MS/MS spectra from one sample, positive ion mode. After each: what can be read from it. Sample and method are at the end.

Scan(title=1, precursor=371.1920, charge="1+", peaks={60.0447: (0.052, "C2H6NO+"), 70.0652: (0.622, "C4H8N+"), 130.0498: (0.044, "C5H8NO3+"), 147.0764: (0.069, "C5H11N2O3+"), 157.0972: (1.000, "C7H13N2O2+"), 171.1129: (0.123, "C8H15N2O2+"), 173.0922: (0.095, "C7H13N2O3+ (C9H14N2O3 lost)"), 185.0920: (0.790, "C8H13N2O3+ (C8H14N2O3 lost)"), 187.1078: (0.433, "C8H15N2O3+ (C8H12N2O3 lost)"), 199.1077: (0.117, "C9H15N2O3+ (C7H12N2O3 lost)"), 270.1439: (0.073, "C12H20N3O4+ (C4H7NO2 lost)"), 282.1445: (0.049, "C13H20N3O4+ (C3H7NO2 lost)"), 284.1602: (0.202, "C13H22N3O4+ (C3H5NO2 lost)"), 371.1929: (0.190, "C16H27N4O6+ (precursor)")})
Ion C16H27N4O6+, likely [M+H]+ of C16H26N4O6; structure open. It comes off at 412 s.
Ranked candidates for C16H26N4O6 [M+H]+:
  CC(NC(=O)C1CCCN1C(=O)C1CCCN1C(=O)C(N)CO)C(=O)O (in silico), p=0.20
  not listed, p=0.80

Scan(title=2, precursor=290.1709, charge="1+", peaks={55.0546: (0.065, "C4H7+"), 70.0652: (0.073, "C4H8N+"), 72.0808: (1.000, "C4H10N+"), 74.0600: (0.156, "C3H8NO+"), 84.0808: (0.103, "C5H10N+"), 86.0964: (0.246, "C5H12N+"), 118.0863: (0.080, "C5H12NO2+ (C7H12N2O3 lost)"), 128.1068: (0.108, "C7H14NO+ (C5H10N2O4 lost)"), 129.1022: (0.384, "C6H13N2O+ (C6H11NO4 lost)"), 157.1337: (0.071, "C8H17N2O+ (C4H7NO4 lost)"), 173.1285: (0.400, "C8H17N2O2+ (C4H7NO3 lost)"), 191.1027: (0.483, "C7H15N2O4+ (C5H9NO lost)"), 201.1233: (0.340, "C9H17N2O3+ (C3H7NO2 lost)"), 226.1188: (0.071, "C10H16N3O3+ (C2H8O2 lost)")})
Ion C12H24N3O5+, likely [M+H]+ of C12H23N3O5; structure open. It comes off at 415 s.

Scan(title=3, precursor=253.0816, charge="1+", peaks={74.0237: (0.101, "C2H4NO2+ (C9H9NO3 lost)"), 94.0651: (0.102, "C6H8N+ (C5H5NO5 lost)"), 116.0494: (0.118, "C8H6N+ (C3H7NO5 lost)"), 120.0444: (0.275, "C7H6NO+ (C4H7NO4 lost)"), 144.0444: (0.309, "C9H6NO+ (C2H7NO4 lost)"), 146.0600: (0.162, "C9H8NO+ (C2H5NO4 lost)"), 150.0551: 0.019, 162.0549: (1.000, "C9H8NO2+ (C2H5NO3 lost)"), 174.0549: 0.031, 189.0656: 0.015, 207.0766: 0.020, 217.0605: (0.041, "C11H9N2O3+ (2 H2O lost)"), 235.0710: 0.030, 253.0816: (0.110, "C11H13N2O5+ (precursor)")})
Ion C11H13N2O5+, likely [M+H]+ of C11H12N2O5; structure open. It comes off at 415 s.
Ranked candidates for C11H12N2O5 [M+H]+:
  NC(CC(=O)Nc1ccccc1C(=O)O)C(=O)O (in silico), p=0.11
  2-[(2-aminobenzoyl)amino]butanedioic acid, Nc1ccccc1C(=O)NC(CC(=O)O)C(=O)O, p=0.11
  2-amino-4-[2-(carboxyamino)phenyl]-4-oxobutanoic acid, NC(CC(=O)c1ccccc1NC(=O)O)C(=O)O, p=0.04
  not listed, p=0.74

Scan(title=4, precursor=341.1816, charge="1+", peaks={70.0652: (0.608, "C4H8N+"), 116.0705: (0.106, "C5H10NO2+"), 127.0866: (1.000, "C6H11N2O+"), 147.1127: (0.067, "C6H15N2O2+ (C9H10N2O3 lost)"), 155.0815: (0.894, "C7H11N2O2+ (C8H14N2O3 lost)"), 187.1078: (0.294, "C8H15N2O3+ (C7H10N2O2 lost)"), 209.0916: (0.068, "C10H13N2O3+ (C5H12N2O2 lost)"), 213.1229: (0.066, "C10H17N2O3+ (C5H8N2O2 lost)"), 226.1552: (0.068, "C11H20N3O2+ (C4H5NO3 lost)"), 244.1291: (0.227, "C10H18N3O4+ (C5H7NO lost)"), 244.1656: (0.407, "C11H22N3O3+ (C4H3NO2 lost)"), 252.1346: (0.081, "C12H18N3O3+ (C3H7NO2 lost)"), 313.2349: 0.106, 341.1810: (0.239, "C15H25N4O5+ (precursor)")})
Ion C15H25N4O5+, likely [M+H]+ of C15H24N4O5; structure open. It comes off at 416 s.

Scan(title=5, precursor=426.2334, charge="1+", peaks={70.0651: (0.506, "C4H8N+"), 72.0806: (0.073, "C4H10N+"), 126.0549: (0.054, "C6H8NO2+"), 136.0759: (0.081, "C8H10NO+"), 169.1334: (0.468, "C9H17N2O+"), 197.1284: (0.554, "C10H17N2O2+"), 210.1122: (0.077, "C11H16NO3+"), 228.1224: (0.082, "C11H18NO4+ (C8H14N4O2 lost)"), 230.1134: (0.396, "C9H16N3O4+ (C10H16N2O2 lost)"), 246.1334: (0.236, "C11H20NO5+ (C8H12N4O lost)"), 310.1390: (0.058, "C14H20N3O5+ (C5H12N2O lost)"), 327.1660: (1.000, "C14H23N4O5+ (C5H9NO lost)"), 408.1870: 0.052, 426.2321: (0.246, "C19H32N5O6+ (precursor)")})
Ion C19H32N5O6+, likely [M+H]+ of C19H31N5O6; structure open. It comes off at 417 s.
Ranked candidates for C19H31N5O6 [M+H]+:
  CC(C)C(N)C(=O)N1CCCC1C(=O)N1CCCC1C(=O)NC(CC(N)=O)C(=O)O (in silico), p=0.16
  not listed, p=0.84

Scan(title=6, precursor=389.2025, charge="1+", peaks={84.0443: (0.063, "C4H6NO+"), 84.0807: 0.039, 86.0963: (0.064, "C5H12N+"), 101.0709: (0.072, "C4H9N2O+"), 102.0551: (0.048, "C4H8NO2+"), 129.0658: 0.026, 129.1022: (0.057, "C6H13N2O+"), 130.0499: (0.342, "C5H8NO3+"), 147.0764: (1.000, "C5H11N2O3+"), 197.1284: (0.187, "C10H17N2O2+ (C6H12N2O5 lost)"), 215.1389: (0.264, "C10H19N2O3+ (C6H10N2O4 lost)"), 225.1231: (0.052, "C11H17N2O3+ (C5H12N2O4 lost)"), 243.1340: (0.044, "C11H19N2O4+ (C5H10N2O3 lost)"), 260.1606: 0.032})
Ion C16H29N4O7+, likely [M+H]+ of C16H28N4O7; structure open. Likely class: Polypeptides. It comes off at 417 s.
Ranked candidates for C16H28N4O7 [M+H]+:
  Glu-Leu-Gln, CC(C)CC(NC(=O)C(N)CCC(=O)O)C(=O)NC(CCC(N)=O)C(=O)O, p=0.15
  not listed, p=0.85

Scan(title=7, precursor=332.1809, charge="1+", peaks={55.0545: 0.023, 70.0652: (0.043, "C4H8N+"), 72.0808: (0.779, "C4H10N+"), 110.0710: 0.012, 116.0708: 0.014, 129.1028: 0.014, 134.0452: 0.013, 137.0458: 0.194, 138.0500: 0.142, 171.1491: (1.000, "C9H19N2O+ (C5H7NO5 lost)"), 172.1081: 0.033, 199.1440: (0.390, "C10H19N2O2+ (C4H7NO4 lost)"), 233.1132: (0.181, "C9H17N2O5+ (C5H9NO lost)"), 308.1997: 0.012})
Ion C14H26N3O6+, likely [M+H]+ of C14H25N3O6; structure open. Likely class: Polypeptides. It comes off at 418 s.
Ranked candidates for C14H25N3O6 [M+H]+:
  Val-Val-Asp, CC(C)C(N)C(=O)NC(C(=O)NC(CC(=O)O)C(=O)O)C(C)C, p=0.48
  not listed, p=0.52

Scan(title=8, precursor=256.1766, charge="1+", peaks={70.0644: (0.153, "C4H8N+ (C7H14N4O2 lost)"), 72.0800: (0.100, "C4H10N+ (C7H12N4O2 lost)"), 84.0799: 0.028, 112.0869: (0.151, "C5H10N3+ (C6H12N2O2 lost)"), 113.0700: 0.033, 116.0706: (0.050, "C5H10NO2+ (C6H12N4 lost)"), 140.0811: 0.032, 157.1084: (0.407, "C6H13N4O+ (C5H9NO lost)"), 169.1334: (0.126, "C9H17N2O+ (C2H5N3O lost)"), 197.1285: (0.046, "C10H17N2O2+ (CH5N3 lost)"), 211.1552: (0.144, "C10H19N4O+ (CH3NO lost)"), 228.1817: (1.000, "C10H22N5O+ (CO lost)"), 239.1497: (0.052, "C11H19N4O2+ (NH3 lost)"), 256.1768: (0.350, "C11H22N5O2+ (precursor)")})
Ion formula probably C11H22N5O2+. Likely class: Carboxylic acids and derivatives. It comes off at 420 s.

Scan(title=9, precursor=213.0867, charge="1+", peaks={70.0652: (0.083, "C4H8N+ (C5H5NO4 lost)"), 72.0807: 0.022, 86.0964: 0.057, 88.0756: 0.013, 110.0712: 0.071, 116.0705: 0.019, 125.0709: (0.185, "C6H9N2O+ (C3H4O3 lost)"), 153.0658: (0.100, "C7H9N2O2+ (C2H4O2 lost)"), 175.1189: 0.013, 195.0765: (1.000, "C9H11N2O3+ (H2O lost)"), 213.0866: (0.076, "C9H13N2O4+ (precursor)")})
Composition C9H13N2O4+; not identified further. It comes off at 421 s.

Scan(title=10, precursor=317.1814, charge="1+", peaks={70.0652: (0.612, "C4H8N+"), 72.0808: (0.704, "C4H10N+"), 118.0863: (1.000, "C5H12NO2+ (C8H13N3O3 lost)"), 129.1020: (0.214, "C6H13N2O+ (C7H12N2O4 lost)"), 130.0498: (0.158, "C5H8NO3+ (C8H17N3O2 lost)"), 143.1180: (0.177, "C7H15N2O+ (C6H10N2O4 lost)"), 147.0763: (0.391, "C5H11N2O3+ (C8H14N2O2 lost)"), 154.0972: (0.419, "C7H12N3O+ (C6H13NO4 lost)"), 155.0811: (0.299, "C7H11N2O2+ (C6H14N2O3 lost)"), 172.1080: (0.151, "C7H14N3O2+ (C6H11NO3 lost)"), 182.0926: (0.438, "C8H12N3O2+ (C5H13NO3 lost)"), 183.0764: (0.156, "C8H11N2O3+ (C5H14N2O2 lost)"), 200.1029: (0.157, "C8H14N3O3+ (C5H11NO2 lost)"), 299.1709: (0.769, "C13H23N4O4+ (H2O lost)")})
Ion C13H25N4O5+, likely [M+H]+ of C13H24N4O5; structure open. It comes off at 421 s.
Ranked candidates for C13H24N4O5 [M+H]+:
  Gln-Ala-Val, CC(NC(=O)C(N)CCC(N)=O)C(=O)NC(C(=O)O)C(C)C, p=0.47
  not listed, p=0.53

Scan(title=11, precursor=187.1440, charge="1+", peaks={70.0652: (0.326, "C4H8N+ (C5H11NO2 lost)"), 72.0809: (1.000, "C4H10N+ (C5H9NO2 lost)"), 74.0602: (0.189, "C3H8NO+ (C6H11NO lost)"), 83.0857: (0.182, "C6H11+ (C3H8N2O2 lost)"), 84.0447: (0.155, "C4H6NO+ (C5H13NO lost)"), 86.0964: (0.629, "C5H12N+ (C4H7NO2 lost)"), 88.0215: 0.865, 101.0710: (0.591, "C4H9N2O+ (C5H10O lost)"), 141.0663: 0.224, 142.1227: (0.536, "C8H16NO+ (CH3NO lost)"), 143.1185: (0.196, "C7H15N2O+ (C2H4O lost)"), 159.1132: (0.184, "C7H15N2O2+ (C2H4 lost)"), 163.9411: 0.177, 187.1451: (0.504, "C9H19N2O2+ (precursor)")})
Composition C9H19N2O2+; not identified further. It comes off at 422 s.

Scan(title=12, precursor=413.2016, charge="1+", peaks={70.0652: (1.000, "C4H8N+"), 84.0448: (0.064, "C4H6NO+"), 126.0549: (0.062, "C6H8NO2+"), 141.1023: (0.592, "C7H13N2O+"), 169.0970: (0.682, "C8H13N2O2+"), 181.0970: (0.246, "C9H13N2O2+"), 187.1078: (0.910, "C8H15N2O3+"), 199.1078: (0.214, "C9H15N2O3+"), 209.0921: (0.238, "C10H13N2O3+"), 245.1130: (0.347, "C10H17N2O5+ (C8H12N2O2 lost)"), 267.0591: 0.073, 273.2041: 0.093, 342.1661: (0.413, "C15H24N3O6+ (C3H5NO lost)"), 413.2041: (0.187, "C18H29N4O7+ (precursor)")})
Ion C18H29N4O7+, likely [M+H]+ of C18H28N4O7; structure open. Likely class: Polypeptides. It comes off at 422 s.
Ranked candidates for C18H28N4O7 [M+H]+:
  CC(NC(=O)C1CCCN1C(=O)C(CCC(=O)O)NC(=O)C1CCCN1)C(=O)O (in silico), p=0.16
  CC(NC(=O)C1CCCN1C(=O)C1CCCN1C(=O)C(N)CCC(=O)O)C(=O)O (in silico), p=0.03
  not listed, p=0.81

Scan(title=13, precursor=490.1920, charge="1+", peaks={85.0284: 0.030, 109.0285: 0.031, 120.0808: (1.000, "C8H10N+"), 127.0389: (0.063, "C6H7O3+"), 166.0863: (0.193, "C9H12NO2+"), 232.0969: 0.028, 246.1120: (0.081, "C14H16NO3+"), 264.1228: (0.071, "C14H18NO4+"), 274.1076: 0.077, 292.1179: (0.162, "C15H18NO5+ (C6H14O7 lost)"), 310.1283: (0.223, "C15H20NO6+ (C6H12O6 lost)"), 328.1390: (0.072, "C15H22NO7+ (C6H10O5 lost)"), 436.1590: (0.053, "C21H26NO9+ (3 H2O lost)"), 454.1743: 0.046})
Composition C21H32NO12+; not identified further. Likely class: Carboxylic acids and derivatives. It comes off at 422 s.

Scan(title=14, precursor=403.2309, charge="1+", peaks={70.0651: (0.033, "C4H8N+"), 72.0808: (0.183, "C4H10N+"), 112.0870: (0.022, "C5H10N3+"), 115.0865: (0.019, "C5H11N2O+"), 116.0706: (0.017, "C5H10NO2+"), 142.0976: (0.037, "C6H12N3O+"), 158.0925: (0.061, "C6H12N3O2+"), 175.1190: (0.216, "C6H15N4O2+"), 199.1079: (0.015, "C9H15N2O3+"), 211.1077: 0.080, 257.1606: (0.110, "C11H21N4O3+ (C5H10N2O3 lost)"), 274.1866: (0.014, "C11H24N5O3+ (C5H7NO3 lost)"), 385.2187: (0.047, "C16H29N6O5+ (H2O lost)"), 403.2296: (1.000, "C16H31N6O6+ (precursor)")})
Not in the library, but it fragments like Valylarginine (CC(C)C(N)C(=O)NC(CCCN=C(N)N)C(=O)O) offset by +129.0426 = +C5H7NO3. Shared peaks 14, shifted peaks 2. Likely C16H30N6O6, observed as [M+H]+. The link is tentative. It comes off at 426 s.

Scan(title=15, precursor=335.1817, charge="1+", peaks={86.0964: (0.104, "C5H12N+"), 96.0443: 0.030, 164.1071: (0.218, "C10H14NO+ (C4H13NO6 lost)"), 166.1225: (0.065, "C10H16NO+ (C4H11NO6 lost)"), 168.0653: (0.062, "C8H10NO3+ (C6H17NO4 lost)"), 175.0869: (0.041, "C10H11N2O+ (C4H16O6 lost)"), 200.1278: (0.165, "C10H18NO3+ (C4H9NO4 lost)"), 213.1236: (0.047, "C10H17N2O3+ (C4H10O4 lost)"), 218.1385: (0.054, "C10H20NO4+ (C4H7NO3 lost)"), 253.1552: (0.081, "C13H21N2O3+ (CH6O4 lost)"), 281.1495: (1.000, "C14H21N2O4+ (3 H2O lost)"), 299.1603: (0.177, "C14H23N2O5+ (2 H2O lost)"), 317.1245: 0.046, 317.1708: (0.080, "C14H25N2O6+ (H2O lost)")})
Ion C14H27N2O7+, likely [M+H]+ of C14H26N2O7; structure open. It comes off at 426 s.

Scan(title=16, precursor=246.1809, charge="1+", peaks={72.0809: (0.363, "C4H10N+ (C7H14N2O3 lost)"), 84.0808: (0.191, "C5H10N+ (C6H14N2O3 lost)"), 86.0964: (0.091, "C5H12N+ (C6H12N2O3 lost)"), 101.1074: 0.037, 115.0866: (0.046, "C5H11N2O+ (C6H13NO2 lost)"), 129.1023: (0.624, "C6H13N2O+ (C5H11NO2 lost)"), 130.0863: (0.257, "C6H12NO2+ (C5H12N2O lost)"), 132.0658: (0.063, "C5H10NO3+ (C6H14N2 lost)"), 133.0688: 0.044, 147.1129: (1.000, "C6H15N2O2+ (C5H9NO lost)"), 183.1494: 0.033, 228.1706: (0.096, "C11H22N3O2+ (H2O lost)"), 229.1551: (0.057, "C11H21N2O3+ (NH3 lost)"), 246.1811: (0.670, "C11H24N3O3+ (precursor)")})
Composition C11H24N3O3+; not identified further. Likely class: Carboxylic acids and derivatives. It comes off at 427 s.

Scan(title=17, precursor=465.2464, charge="1+", peaks={70.0653: (0.067, "C4H8N+"), 84.0807: (0.495, "C5H10N+"), 101.1073: (0.087, "C5H13N2+"), 129.1021: (0.261, "C6H13N2O+"), 172.0712: (0.061, "C6H10N3O3+"), 186.1238: (0.059, "C8H16N3O2+"), 255.1437: 0.050, 263.1017: (0.104, "C13H15N2O4+"), 280.1297: (0.102, "C13H18N3O4+ (C8H15N3O2 lost)"), 283.1397: (0.074, "C12H19N4O4+ (C9H14N2O2 lost)"), 300.1659: (0.062, "C12H22N5O4+ (C9H11NO2 lost)"), 318.1764: (0.153, "C12H24N5O5+ (C9H9NO lost)"), 448.2206: (0.075, "C21H30N5O6+ (NH3 lost)"), 465.2461: (1.000, "C21H33N6O6+ (precursor)")})
Ion C21H33N6O6+, likely [M+H]+ of C21H32N6O6; structure open. Likely class: Polypeptides. It comes off at 430 s.
Ranked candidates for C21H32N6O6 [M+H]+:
  NCCCCC(N)C(=O)NCC(=O)NC(CC(N)=O)C(=O)NC(Cc1ccccc1)C(=O)O (in silico), p=0.21
  not listed, p=0.79

Scan(title=18, precursor=385.2184, charge="1+", peaks={70.0651: (0.036, "C4H8N+"), 72.0807: (0.017, "C4H10N+"), 112.0869: (0.016, "C5H10N3+"), 115.0865: (0.016, "C5H11N2O+"), 116.0706: (0.058, "C5H10NO2+"), 136.0758: (0.016, "C8H10NO+"), 158.0924: (0.184, "C6H12N3O2+"), 175.1191: (0.115, "C6H15N4O2+"), 183.1131: (0.053, "C9H15N2O2+"), 211.1076: (0.016, "C10H15N2O3+ (C6H14N4O2 lost)"), 238.1259: 0.026, 343.1970: (0.015, "C15H27N4O5+ (CH2N2 lost)"), 368.1924: (0.038, "C16H26N5O5+ (NH3 lost)"), 385.2189: (1.000, "C16H29N6O5+ (precursor)")})
Ion C16H29N6O5+, likely [M+H]+ of C16H28N6O5; structure open. It comes off at 430 s.
Ranked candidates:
  PyroGlu-Val-Arg, CC(C)C(NC(=O)C1CCC(=O)N1)C(=O)NC(CCCN=C(N)N)C(=O)O as [M+H]+, p=0.44
  glutamylvalylarginine, CC(C)C(NC(=O)C(N)CCC(=O)O)C(=O)NC(CCCN=C(N)N)C(=O)O as [M+H-H2O]+, p=0.13
  not listed, p=0.43

Scan(title=19, precursor=539.2087, charge="1+", peaks={84.0444: 0.102, 109.0283: 0.178, 126.0550: (1.000, "C6H8NO2+"), 138.0550: (0.747, "C7H8NO2+"), 144.0656: (0.130, "C6H10NO3+"), 150.0550: (0.366, "C8H8NO2+"), 168.0656: (0.946, "C8H10NO3+"), 186.0762: (0.458, "C8H12NO4+"), 204.0867: (0.995, "C8H14NO5+"), 210.0761: (0.463, "C10H12NO4+"), 228.0866: (0.179, "C10H14NO5+"), 244.1292: 0.154, 318.1180: (0.183, "C13H20NO8+"), 341.1819: 0.404})
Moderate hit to (NAG)(DAM)-None, CC(=O)NC1C(OC2C(COC(C)=O)OC(O)C(NC(C)=O)C2OC(C)C(=O)O)OC(CO)C(O)C1O; C21H34N2O14 as [M+H]+. The formula is firmer than the structure. Belongs to Organic oxygen compounds > Organooxygen compounds. It comes off at 431 s.

Scan(title=20, precursor=294.1449, charge="1+", peaks={84.0808: (0.468, "C5H10N+"), 86.0964: (0.051, "C5H12N+"), 101.1074: (0.110, "C5H13N2+ (C9H7NO4 lost)"), 120.0808: (0.818, "C8H10N+ (C6H10N2O4 lost)"), 129.1023: (0.892, "C6H13N2O+ (C8H7NO3 lost)"), 130.0498: (0.106, "C5H8NO3+ (C9H12N2O lost)"), 130.0863: (0.347, "C6H12NO2+ (C8H8N2O2 lost)"), 147.0765: (0.316, "C5H11N2O3+ (C9H9NO lost)"), 147.1128: (1.000, "C6H15N2O2+ (C8H5NO2 lost)"), 231.1498: 0.046, 259.1444: 0.050, 276.1707: 0.168, 277.1544: 0.066, 294.1463: (0.071, "C14H20N3O4+ (precursor)")})
C14H19N3O4, [M+H]+: Phe-Gln or an isomer (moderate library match). NC(=O)CCC(NC(=O)C(N)Cc1ccccc1)C(=O)O. Compound class: Carboxylic acids and derivatives. It comes off at 431 s.

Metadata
Organism or sample type: Homo sapiens
Preparation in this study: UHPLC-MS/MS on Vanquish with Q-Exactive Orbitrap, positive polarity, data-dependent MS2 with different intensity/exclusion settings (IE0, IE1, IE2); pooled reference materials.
Sample: material: vaginal fluid; method: LC-MS/MS positive, data-dependent MS2 setting IE1
Data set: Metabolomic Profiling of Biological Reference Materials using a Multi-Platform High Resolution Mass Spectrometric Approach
Keywords: Metabolomics, Biofluid
MassIVE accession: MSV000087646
